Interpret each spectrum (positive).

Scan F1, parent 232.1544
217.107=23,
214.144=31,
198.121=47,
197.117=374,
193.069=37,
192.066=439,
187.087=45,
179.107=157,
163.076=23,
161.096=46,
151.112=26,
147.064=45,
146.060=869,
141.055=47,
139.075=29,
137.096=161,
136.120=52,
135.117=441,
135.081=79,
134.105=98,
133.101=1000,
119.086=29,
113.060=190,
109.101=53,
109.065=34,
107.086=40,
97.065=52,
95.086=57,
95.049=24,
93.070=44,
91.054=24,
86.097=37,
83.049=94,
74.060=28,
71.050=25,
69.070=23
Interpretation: C11H22NO4+; most likely C11H18O4 as [M+NH4]+. No structure assigned. Eluted at 2.3 min.
Peak formulas, by exact mass: 83.049 C5H7O+ | 93.070 C7H9+ | 95.086 C7H11+ | 97.065 C6H9O+ | 109.101 C8H13+ | 113.060 C6H9O2+ | 133.101 C10H13+ | 135.081 C9H11O+ | 135.117 C10H15+ | 137.096 C9H13O+ | 161.096 C11H13O+ | 179.107 C11H15O2+ | 197.117 C11H17O3+

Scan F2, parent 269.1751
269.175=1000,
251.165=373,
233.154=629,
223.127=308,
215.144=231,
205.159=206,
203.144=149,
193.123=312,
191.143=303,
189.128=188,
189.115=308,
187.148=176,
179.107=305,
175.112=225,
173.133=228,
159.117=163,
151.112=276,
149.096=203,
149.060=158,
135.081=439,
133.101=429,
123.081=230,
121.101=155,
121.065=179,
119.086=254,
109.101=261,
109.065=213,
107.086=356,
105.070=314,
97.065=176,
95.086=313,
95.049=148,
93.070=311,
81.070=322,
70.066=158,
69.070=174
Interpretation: The ion is best explained as C15H25O4+. Eluted at 2.2 min.
Peak formulas, by exact mass: 69.070 C5H9+ | 81.070 C6H9+ | 93.070 C7H9+ | 95.049 C6H7O+ | 95.086 C7H11+ | 97.065 C6H9O+ | 105.070 C8H9+ | 107.086 C8H11+ | 109.065 C7H9O+ | 109.101 C8H13+ | 119.086 C9H11+ | 121.065 C8H9O+ | 123.081 C8H11O+ | 133.101 C10H13+ | 135.081 C9H11O+ | 149.096 C10H13O+ | 151.112 C10H15O+ | 159.117 C12H15+ | 173.133 C13H17+ | 175.112 C12H15O+ | 179.107 C11H15O2+ | 187.148 C14H19+ | 189.128 C13H17O+ | 191.143 C13H19O+ | 193.123 C12H17O2+ | 203.144 C14H19O+ | 205.159 C14H21O+ | 215.144 C15H19O+ | 233.154 C15H21O2+ | 251.165 C15H23O3+ | 269.175 C15H25O4+ precursor

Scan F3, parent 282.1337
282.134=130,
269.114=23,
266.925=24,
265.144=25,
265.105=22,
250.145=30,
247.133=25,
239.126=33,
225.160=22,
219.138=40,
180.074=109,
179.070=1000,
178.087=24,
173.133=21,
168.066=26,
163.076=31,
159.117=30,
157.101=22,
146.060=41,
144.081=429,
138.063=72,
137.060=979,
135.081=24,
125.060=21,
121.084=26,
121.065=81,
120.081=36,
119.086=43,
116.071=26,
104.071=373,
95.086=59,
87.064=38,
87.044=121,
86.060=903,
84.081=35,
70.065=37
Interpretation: C14H20NO5+; most likely C14H19NO5 as [M+H]+. No structure assigned. Eluted at 2.3 min.
Peak formulas, by exact mass: 86.060 C4H8NO+ | 87.044 C4H7O2+ | 95.086 C7H11+ | 104.071 C4H10NO2+ | 119.086 C9H11+ | 121.065 C8H9O+ | 137.060 C8H9O2+ | 144.081 C10H10N+ | 146.060 C9H8NO+ | 179.070 C10H11O3+ | 282.134 C14H20NO5+ precursor
Candidates for C14H19NO5 [M+H]+, with the chance of each: COc1cc(CCC(=O)NCCCC(=O)O)ccc1O (48%) | none of these (52%)

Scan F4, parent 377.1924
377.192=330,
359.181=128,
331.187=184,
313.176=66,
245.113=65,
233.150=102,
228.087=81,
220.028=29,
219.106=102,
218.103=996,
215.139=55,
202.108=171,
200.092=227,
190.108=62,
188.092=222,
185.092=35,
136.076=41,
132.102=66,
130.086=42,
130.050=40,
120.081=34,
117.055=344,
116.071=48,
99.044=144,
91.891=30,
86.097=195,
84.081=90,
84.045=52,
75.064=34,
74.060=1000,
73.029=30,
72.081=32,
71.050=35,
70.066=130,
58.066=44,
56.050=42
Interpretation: C16H29N2O8+; most likely C16H28N2O8 as [M+H]+. No structure assigned. Eluted at 2.0 min.
Peak formulas, by exact mass: 56.050 C3H6N+ | 58.066 C3H8N+ | 70.066 C4H8N+ | 74.060 C3H8NO+ | 84.045 C4H6NO+ | 84.081 C5H10N+ | 86.097 C5H12N+ | 99.044 C5H7O2+ | 116.071 C5H10NO2+ | 117.055 C5H9O3+ | 130.086 C6H12NO2+ | 132.102 C6H14NO2+ | 136.076 C8H10NO+ | 188.092 C8H14NO4+ | 190.108 C8H16NO4+ | 200.092 C9H14NO4+ | 202.108 C9H16NO4+ | 215.139 C10H19N2O3+ | 218.103 C9H16NO5+ | 228.087 C10H14NO5+ | 233.150 C10H21N2O4+ | 245.113 C10H17N2O5+ | 313.176 C15H25N2O5+ | 331.187 C15H27N2O6+ | 359.181 C16H27N2O7+ | 377.192 C16H29N2O8+ precursor

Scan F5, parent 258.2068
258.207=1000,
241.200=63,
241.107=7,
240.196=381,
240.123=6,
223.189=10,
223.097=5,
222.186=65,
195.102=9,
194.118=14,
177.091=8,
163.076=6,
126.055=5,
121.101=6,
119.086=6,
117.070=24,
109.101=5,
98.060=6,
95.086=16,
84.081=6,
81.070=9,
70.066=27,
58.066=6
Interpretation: Composition C14H28NO3+; not identified further. Eluted at 2.4 min.
Peak formulas, by exact mass: 70.066 C4H8N+ | 95.086 C7H11+ | 117.070 C9H9+ | 222.186 C14H24NO+ | 240.196 C14H26NO2+ | 258.207 C14H28NO3+ precursor

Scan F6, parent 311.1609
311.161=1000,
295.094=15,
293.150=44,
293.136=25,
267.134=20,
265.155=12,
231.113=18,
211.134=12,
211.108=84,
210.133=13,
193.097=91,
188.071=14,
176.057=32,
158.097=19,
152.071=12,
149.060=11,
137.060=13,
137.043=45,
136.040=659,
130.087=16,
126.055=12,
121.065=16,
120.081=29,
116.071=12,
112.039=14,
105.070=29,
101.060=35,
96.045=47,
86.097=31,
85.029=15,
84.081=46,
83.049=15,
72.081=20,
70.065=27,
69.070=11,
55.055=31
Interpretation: Formula C15H22N2O5 ([M+H]+), rings plus double bonds: 6. No structure assigned. Eluted at 2.2 min.
Peak formulas, by exact mass: 55.055 C4H7+ | 70.065 C4H8N+ | 84.081 C5H10N+ | 86.097 C5H12N+ | 96.045 C5H6NO+ | 101.060 C5H9O2+ | 105.070 C8H9+ | 120.081 C8H10N+ | 136.040 C7H6NO2+ | 193.097 C10H13N2O2+ | 211.108 C10H15N2O3+ | 293.150 C15H21N2O4+ | 311.161 C15H23N2O5+ precursor

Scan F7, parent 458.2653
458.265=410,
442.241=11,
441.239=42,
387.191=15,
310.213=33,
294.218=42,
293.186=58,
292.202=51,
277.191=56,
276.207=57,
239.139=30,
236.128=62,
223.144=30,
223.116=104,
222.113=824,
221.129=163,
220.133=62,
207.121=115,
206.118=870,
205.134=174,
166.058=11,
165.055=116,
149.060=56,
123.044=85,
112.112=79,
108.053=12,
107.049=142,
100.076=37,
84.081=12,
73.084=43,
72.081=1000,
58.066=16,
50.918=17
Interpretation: C25H36N3O5+; most likely C25H35N3O5 as [M+H]+. No structure assigned. Eluted at 2.3 min.
Peak formulas, by exact mass: 72.081 C4H10N+ | 107.049 C7H7O+ | 112.112 C7H14N+ | 123.044 C7H7O2+ | 149.060 C9H9O2+ | 165.055 C9H9O3+ | 205.134 C12H17N2O+ | 206.118 C12H16NO2+ | 220.133 C13H18NO2+ | 221.129 C12H17N2O2+ | 222.113 C12H16NO3+ | 236.128 C13H18NO3+ | 276.207 C16H26N3O+ | 277.191 C16H25N2O2+ | 292.202 C16H26N3O2+ | 293.186 C16H25N2O3+ | 294.218 C16H28N3O2+ | 441.239 C25H33N2O5+ | 458.265 C25H36N3O5+ precursor
Candidates for C25H35N3O5 [M+H]+, with the chance of each: NCCCCN(CCCNC(=O)CCc1ccc(O)cc1)C(=O)CCc1ccc(O)c(O)c1 (in silico) (10%) | NCCCCN(CCCNC(=O)CCc1ccc(O)c(O)c1)C(=O)CCc1ccc(O)cc1 (in silico) (6%) | none of these (84%)

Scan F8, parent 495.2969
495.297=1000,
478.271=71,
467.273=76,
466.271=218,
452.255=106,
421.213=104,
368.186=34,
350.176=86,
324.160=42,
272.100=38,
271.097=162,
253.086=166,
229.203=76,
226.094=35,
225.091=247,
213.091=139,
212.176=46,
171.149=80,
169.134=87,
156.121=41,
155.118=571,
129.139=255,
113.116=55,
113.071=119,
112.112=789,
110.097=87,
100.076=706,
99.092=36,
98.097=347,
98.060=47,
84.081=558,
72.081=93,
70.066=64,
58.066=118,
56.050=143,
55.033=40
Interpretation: C28H39N4O4+; most likely C28H38N4O4 as [M+H]+. No structure assigned. Eluted at 2.3 min.
Peak formulas, by exact mass: 56.050 C3H6N+ | 58.066 C3H8N+ | 70.066 C4H8N+ | 72.081 C4H10N+ | 84.081 C5H10N+ | 98.060 C5H8NO+ | 98.097 C6H12N+ | 99.092 C5H11N2+ | 100.076 C5H10NO+ | 110.097 C7H12N+ | 112.112 C7H14N+ | 113.071 C5H9N2O+ | 129.139 C7H17N2+ | 155.118 C8H15N2O+ | 169.134 C9H17N2O+ | 171.149 C9H19N2O+ | 212.176 C11H22N3O+ | 213.091 C14H13O2+ | 225.091 C15H13O2+ | 229.203 C11H25N4O+ | 253.086 C16H13O3+ | 271.097 C16H15O4+ | 324.160 C20H22NO3+ | 350.176 C22H24NO3+ | 368.186 C22H26NO4+ | 421.213 C25H29N2O4+ | 452.255 C26H34N3O4+ | 466.271 C27H36N3O4+ | 478.271 C28H36N3O4+ | 495.297 C28H39N4O4+ precursor
Candidates for C28H38N4O4 [M+H]+, with the chance of each: O=C1CC2NCCCNCCCCN(CCCN1)C(=O)CCc1ccc(O)c(c1)Oc1ccc2cc1 (in silico) (17%) | O=C1CC2NCCCNCCCCN(CCCN1)C(=O)C(Cc1ccc(O)cc1)c1cc2ccc1O (in silico) (3%) | none of these (80%)

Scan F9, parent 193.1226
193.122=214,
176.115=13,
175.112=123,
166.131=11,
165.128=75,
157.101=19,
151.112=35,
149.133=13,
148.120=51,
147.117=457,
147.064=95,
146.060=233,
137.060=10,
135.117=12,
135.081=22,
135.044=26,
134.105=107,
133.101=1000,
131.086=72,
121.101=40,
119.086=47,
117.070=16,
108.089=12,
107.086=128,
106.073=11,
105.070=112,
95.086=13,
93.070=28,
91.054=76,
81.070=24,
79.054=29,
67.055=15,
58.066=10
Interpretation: Composition C12H17O2+; not identified further. Eluted at 2.4 min.
Peak formulas, by exact mass: 91.054 C7H7+ | 105.070 C8H9+ | 107.086 C8H11+ | 119.086 C9H11+ | 131.086 C10H11+ | 133.101 C10H13+ | 147.117 C11H15+ | 165.128 C11H17O+ | 175.112 C12H15O+ | 193.122 C12H17O2+ precursor

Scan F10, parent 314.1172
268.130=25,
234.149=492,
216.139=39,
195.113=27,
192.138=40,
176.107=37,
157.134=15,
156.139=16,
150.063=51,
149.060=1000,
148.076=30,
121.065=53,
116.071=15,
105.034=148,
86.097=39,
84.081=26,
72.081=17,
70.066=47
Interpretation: Unknown. Eluted at 2.4 min.

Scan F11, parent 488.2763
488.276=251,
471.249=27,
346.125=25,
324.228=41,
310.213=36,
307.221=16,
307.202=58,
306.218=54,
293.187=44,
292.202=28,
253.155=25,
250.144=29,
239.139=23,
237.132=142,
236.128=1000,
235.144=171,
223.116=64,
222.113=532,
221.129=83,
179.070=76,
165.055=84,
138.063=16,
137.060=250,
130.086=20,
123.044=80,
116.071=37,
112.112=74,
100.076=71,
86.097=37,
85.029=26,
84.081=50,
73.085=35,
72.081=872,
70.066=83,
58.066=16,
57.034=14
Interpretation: Composition C26H38N3O6+; not identified further. Eluted at 2.4 min.
Peak formulas, by exact mass: 70.066 C4H8N+ | 72.081 C4H10N+ | 84.081 C5H10N+ | 100.076 C5H10NO+ | 112.112 C7H14N+ | 123.044 C7H7O2+ | 137.060 C8H9O2+ | 165.055 C9H9O3+ | 179.070 C10H11O3+ | 221.129 C12H17N2O2+ | 222.113 C12H16NO3+ | 235.144 C13H19N2O2+ | 236.128 C13H18NO3+ | 293.187 C16H25N2O3+ | 306.218 C17H28N3O2+ | 307.202 C17H27N2O3+ | 324.228 C17H30N3O3+ | 488.276 C26H38N3O6+ precursor

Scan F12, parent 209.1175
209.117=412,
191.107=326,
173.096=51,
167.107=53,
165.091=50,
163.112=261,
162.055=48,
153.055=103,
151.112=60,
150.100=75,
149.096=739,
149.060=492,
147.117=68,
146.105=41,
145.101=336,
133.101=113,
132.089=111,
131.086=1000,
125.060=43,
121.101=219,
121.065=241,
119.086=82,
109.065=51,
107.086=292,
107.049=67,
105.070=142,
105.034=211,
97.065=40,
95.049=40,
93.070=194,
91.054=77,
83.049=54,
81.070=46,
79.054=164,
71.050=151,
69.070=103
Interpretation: Composition C12H17O3+; not identified further. Eluted at 2.4 min.
Peak formulas, by exact mass: 69.070 C5H9+ | 71.050 C4H7O+ | 79.054 C6H7+ | 81.070 C6H9+ | 83.049 C5H7O+ | 91.054 C7H7+ | 93.070 C7H9+ | 95.049 C6H7O+ | 97.065 C6H9O+ | 105.034 C7H5O+ | 105.070 C8H9+ | 107.049 C7H7O+ | 107.086 C8H11+ | 109.065 C7H9O+ | 119.086 C9H11+ | 121.065 C8H9O+ | 125.060 C7H9O2+ | 131.086 C10H11+ | 133.101 C10H13+ | 145.101 C11H13+ | 147.117 C11H15+ | 149.060 C9H9O2+ | 149.096 C10H13O+ | 151.112 C10H15O+ | 153.055 C8H9O3+ | 163.112 C11H15O+ | 165.091 C10H13O2+ | 167.107 C10H15O2+ | 173.096 C12H13O+ | 191.107 C12H15O2+ | 209.117 C12H17O3+ precursor

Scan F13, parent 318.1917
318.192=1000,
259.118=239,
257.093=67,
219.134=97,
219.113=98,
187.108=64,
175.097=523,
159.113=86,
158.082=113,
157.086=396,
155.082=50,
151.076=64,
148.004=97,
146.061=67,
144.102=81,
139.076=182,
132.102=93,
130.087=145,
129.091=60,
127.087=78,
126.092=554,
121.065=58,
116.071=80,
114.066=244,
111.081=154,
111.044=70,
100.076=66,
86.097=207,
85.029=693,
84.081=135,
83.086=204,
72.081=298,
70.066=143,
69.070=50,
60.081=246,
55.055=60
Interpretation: Lipid: CAR 8:1;O2 (C15H27NO6, [M+H]+). Only the carbons, unsaturation and extra oxygens of the chain are known. Eluted at 2.2 min.
Peak formulas, by exact mass: 55.055 C4H7+ | 60.081 C3H10N+ | 69.070 C5H9+ | 70.066 C4H8N+ | 72.081 C4H10N+ | 83.086 C6H11+ | 84.081 C5H10N+ | 85.029 C4H5O2+ | 86.097 C5H12N+ | 100.076 C5H10NO+ | 111.044 C6H7O2+ | 111.081 C7H11O+ | 121.065 C8H9O+ | 126.092 C7H12NO+ | 129.091 C7H13O2+ | 130.087 C6H12NO2+ | 132.102 C6H14NO2+ | 139.076 C8H11O2+ | 144.102 C7H14NO2+ | 146.061 C9H8NO+ | 151.076 C9H11O2+ | 157.086 C8H13O3+ | 158.082 C7H12NO3+ | 175.097 C8H15O4+ | 259.118 C12H19O6+ | 318.192 C15H28NO6+ precursor

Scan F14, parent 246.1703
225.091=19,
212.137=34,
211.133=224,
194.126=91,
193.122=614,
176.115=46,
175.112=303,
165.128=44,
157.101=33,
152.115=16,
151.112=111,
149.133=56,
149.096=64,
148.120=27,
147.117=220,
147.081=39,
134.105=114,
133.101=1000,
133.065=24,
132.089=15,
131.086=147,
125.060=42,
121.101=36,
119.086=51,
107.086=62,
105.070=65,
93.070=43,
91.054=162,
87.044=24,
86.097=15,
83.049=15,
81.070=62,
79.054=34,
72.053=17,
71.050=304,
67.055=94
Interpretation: Composition C12H24NO4+; not identified further. Eluted at 2.3 min.
Peak formulas, by exact mass: 67.055 C5H7+ | 71.050 C4H7O+ | 81.070 C6H9+ | 91.054 C7H7+ | 93.070 C7H9+ | 105.070 C8H9+ | 107.086 C8H11+ | 119.086 C9H11+ | 125.060 C7H9O2+ | 131.086 C10H11+ | 133.101 C10H13+ | 147.117 C11H15+ | 149.096 C10H13O+ | 149.133 C11H17+ | 151.112 C10H15O+ | 165.128 C11H17O+ | 175.112 C12H15O+ | 193.122 C12H17O2+ | 211.133 C12H19O3+

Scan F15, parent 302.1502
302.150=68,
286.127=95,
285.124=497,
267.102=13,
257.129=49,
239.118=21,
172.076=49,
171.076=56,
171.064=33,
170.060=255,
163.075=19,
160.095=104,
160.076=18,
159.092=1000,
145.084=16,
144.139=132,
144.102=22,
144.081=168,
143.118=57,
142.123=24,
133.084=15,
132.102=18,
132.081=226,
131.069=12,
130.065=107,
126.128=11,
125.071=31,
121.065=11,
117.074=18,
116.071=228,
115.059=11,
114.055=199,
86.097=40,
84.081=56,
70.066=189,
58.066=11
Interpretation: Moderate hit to trp-pro, NC(Cc1c[nH]c2ccccc12)C(=O)N1CCCC1C(=O)O; C16H19N3O3 as [M+H]+. The formula is firmer than the structure. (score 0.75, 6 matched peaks). Eluted at 2.3 min.
Peak formulas, by exact mass: 132.081 C9H10N+ | 144.081 C10H10N+ | 159.092 C10H11N2+ | 170.060 C11H8NO+ | 257.129 C15H17N2O2+ | 285.124 C16H17N2O3+ | 302.150 C16H20N3O3+ precursor

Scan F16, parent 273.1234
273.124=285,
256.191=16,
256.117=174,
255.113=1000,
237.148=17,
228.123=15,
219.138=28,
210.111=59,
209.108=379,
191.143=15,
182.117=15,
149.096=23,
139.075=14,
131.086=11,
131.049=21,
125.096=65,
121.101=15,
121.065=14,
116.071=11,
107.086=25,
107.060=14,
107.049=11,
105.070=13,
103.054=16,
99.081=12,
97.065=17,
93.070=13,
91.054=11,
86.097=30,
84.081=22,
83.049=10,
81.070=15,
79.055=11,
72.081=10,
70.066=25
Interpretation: C15H17N2O3+; most likely C15H16N2O3 as [M+H]+. No structure assigned. Eluted at 2.3 min.
Peak formulas, by exact mass: 125.096 C8H13O+ | 209.108 C14H13N2+ | 255.113 C15H15N2O2+ | 273.124 C15H17N2O3+ precursor

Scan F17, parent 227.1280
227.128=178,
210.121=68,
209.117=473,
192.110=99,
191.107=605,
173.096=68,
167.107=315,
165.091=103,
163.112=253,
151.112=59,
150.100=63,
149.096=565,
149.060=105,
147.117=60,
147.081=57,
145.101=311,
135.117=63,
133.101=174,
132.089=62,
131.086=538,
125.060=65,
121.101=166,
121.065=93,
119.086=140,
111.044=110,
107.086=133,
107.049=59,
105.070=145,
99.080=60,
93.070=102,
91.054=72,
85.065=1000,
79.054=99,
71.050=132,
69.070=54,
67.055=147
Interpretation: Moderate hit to 12-hydroxyjasmonic acid, O=C(O)CC1CCC(=O)C1CC=CCCO; C12H18O4 as [M+H]+. The formula is firmer than the structure. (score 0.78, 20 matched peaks). Eluted at 2.4 min.
Peak formulas, by exact mass: 67.055 C5H7+ | 71.050 C4H7O+ | 79.054 C6H7+ | 85.065 C5H9O+ | 93.070 C7H9+ | 105.070 C8H9+ | 111.044 C6H7O2+ | 119.086 C9H11+ | 125.060 C7H9O2+ | 131.086 C10H11+ | 145.101 C11H13+ | 147.081 C10H11O+ | 149.096 C10H13O+ | 163.112 C11H15O+ | 165.091 C10H13O2+ | 167.107 C10H15O2+ | 173.096 C12H13O+ | 191.107 C12H15O2+ | 209.117 C12H17O3+ | 227.128 C12H19O4+ precursor

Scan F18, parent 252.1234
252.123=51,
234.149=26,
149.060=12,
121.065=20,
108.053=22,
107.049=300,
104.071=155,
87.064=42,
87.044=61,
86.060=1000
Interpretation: C13H18NO4+; most likely C13H17NO4 as [M+H]+. No structure assigned. Class: Carboxylic acids and derivatives. Eluted at 2.1 min.
Peak formulas, by exact mass: 86.060 C4H8NO+ | 87.044 C4H7O2+ | 104.071 C4H10NO2+ | 107.049 C7H7O+ | 252.123 C13H18NO4+ precursor
Candidates for C13H17NO4 [M+H]+, with the chance of each: O=C(O)CCCNC(=O)CCc1ccc(O)cc1 (in silico) (21%) | none of these (79%)

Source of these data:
Sample origin: Mus musculus
MS platform: Q Exactive
Preparation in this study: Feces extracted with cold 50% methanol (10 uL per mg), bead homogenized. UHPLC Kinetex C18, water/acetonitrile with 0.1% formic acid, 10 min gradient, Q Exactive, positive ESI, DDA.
Method: C18 positive mode DDA Q Exactive
Material: feces
Data set: Maternal Infant Mouse Antibiotics
Repository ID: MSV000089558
